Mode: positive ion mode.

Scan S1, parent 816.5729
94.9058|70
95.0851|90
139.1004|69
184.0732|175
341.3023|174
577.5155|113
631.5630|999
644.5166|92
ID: Lipid: PS 38:2 (C44H82NO10P, [M+H]+).
Peaks: 631.5630 = C41H75O4+; 577.5155 = C37H69O4+; 341.3023 = C21H41O3+; 95.0851 = C7H11+

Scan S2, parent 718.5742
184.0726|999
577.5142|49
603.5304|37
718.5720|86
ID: [M+H]+ of PC O-32:1, C40H80NO7P (rule-based lipid annotation).
Peaks: 718.5720 = C40H81NO7P+ precursor; 184.0726 = C5H15NO4P+

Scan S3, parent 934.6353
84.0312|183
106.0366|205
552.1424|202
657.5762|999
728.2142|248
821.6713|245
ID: Fragments are those of a phosphatidylinositol. Mass fits PI 40:3, C49H89O13P, as [M+NH4]+.
Peaks: 657.5762 = C43H77O4+

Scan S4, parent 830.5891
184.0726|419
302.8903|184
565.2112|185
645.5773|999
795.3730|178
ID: Lipid: PS 39:2 (C45H84NO10P, [M+H]+). Only the total of carbons and double bonds is known.
Peaks: 645.5773 = C42H77O4+

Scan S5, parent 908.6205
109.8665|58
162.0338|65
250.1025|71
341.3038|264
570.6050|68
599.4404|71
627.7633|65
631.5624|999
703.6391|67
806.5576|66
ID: PI 38:2, C47H87O13P, [M+NH4]+; phosphatidylinositol by its class-specific fragments. Sum composition; the individual chains are not resolved.
Peaks: 703.6391 = C42H87O7+; 631.5624 = C41H75O4+; 599.4404 = C34H64O6P+; 341.3038 = C21H41O3+

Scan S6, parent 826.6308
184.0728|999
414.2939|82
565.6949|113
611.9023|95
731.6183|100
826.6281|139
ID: The ion is C47H89NO8P+.
Peaks: 826.6281 = C47H89NO8P+ precursor; 184.0728 = C5H15NO4P+

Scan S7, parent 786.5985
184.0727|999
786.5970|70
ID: The ion is C44H85NO8P+.
Peaks: 786.5970 = C44H85NO8P+ precursor; 184.0727 = C5H15NO4P+

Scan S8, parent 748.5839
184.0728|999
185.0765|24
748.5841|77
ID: Likely formula C41H82NO8P ([M+H]+, ion C41H83NO8P+).
Peaks: 748.5841 = C41H83NO8P+ precursor; 184.0728 = C5H15NO4P+

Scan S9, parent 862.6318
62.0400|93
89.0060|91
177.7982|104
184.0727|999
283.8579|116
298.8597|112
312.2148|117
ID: Fragments are those of a phosphatidylcholine. Mass fits PC 42:6, C50H88NO8P, as [M+H]+.
Peaks: 312.2148 = C17H30NO4+; 184.0727 = C5H15NO4P+

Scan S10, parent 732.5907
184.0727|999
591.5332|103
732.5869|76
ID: [M+H]+ of PC O-33:1, C41H82NO7P.
Peaks: 732.5869 = C41H83NO7P+ precursor; 591.5332 = C38H71O4+; 184.0727 = C5H15NO4P+

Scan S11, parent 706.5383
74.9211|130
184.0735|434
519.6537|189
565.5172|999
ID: The ion is C38H77NO8P+. Likely class: Glycerophospholipids.
Peaks: 565.5172 = C36H69O4+; 184.0735 = C5H15NO4P+

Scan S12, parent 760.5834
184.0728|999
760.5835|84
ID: Likely formula C42H82NO8P ([M+H]+, ion C42H83NO8P+).
Peaks: 760.5835 = C42H83NO8P+ precursor; 184.0728 = C5H15NO4P+

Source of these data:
Organism or sample type: Homo sapiens
Mass spectrometer: Thermo Q Exactive Orbitrap
Genotype: THEM6 overexpression
Strain: CWR22res
Material: prostate cancer cells
Extract: butanol-methanol 1:1
This injection: chromatography: Reversed phase; Acquity CSH C18 (100 x 2.1mm, 1.7um); condition: CWR22res_T6_OE
Project: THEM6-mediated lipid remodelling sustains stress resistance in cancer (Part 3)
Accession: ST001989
